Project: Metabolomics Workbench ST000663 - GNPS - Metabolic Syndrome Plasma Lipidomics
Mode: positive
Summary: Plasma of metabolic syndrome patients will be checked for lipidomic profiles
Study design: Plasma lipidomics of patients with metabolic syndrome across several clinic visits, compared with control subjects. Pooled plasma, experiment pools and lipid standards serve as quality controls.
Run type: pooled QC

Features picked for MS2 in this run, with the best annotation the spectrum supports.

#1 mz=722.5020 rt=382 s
- (131.0866 118) (C10H11+)
- (184.0693 127)
- (184.0834 102)
- (185.0762 76)
- (359.2592 999) (C23H35O3+)
- (359.2903 107)
- (361.2794 267)
- (364.2636 924)
- (482.2551 308)
- (581.4716 226) (C35H66O4P+)
Best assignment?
Composition C41H73NO7P+; not identified further. Class: Glycerophospholipids. Confidence 0.99.

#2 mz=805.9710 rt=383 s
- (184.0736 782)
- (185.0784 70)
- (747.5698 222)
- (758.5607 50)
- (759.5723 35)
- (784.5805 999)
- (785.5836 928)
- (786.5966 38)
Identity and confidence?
Unassigned.

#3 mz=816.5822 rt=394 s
- (184.0729 191) (C5H15NO4P+)
- (478.3356 7)
- (631.5538 17)
- (675.5406 19)
- (697.4713 8)
- (756.5442 96)
- (758.5629 155)
- (811.6095 11)
- (813.9197 8)
- (816.5839 999) (C48H83NO7P+ (precursor))
Best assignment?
Level 3: PC O-40:8 | C48H82NO7P | [M+H]+. Sum composition; the individual chains are not resolved.
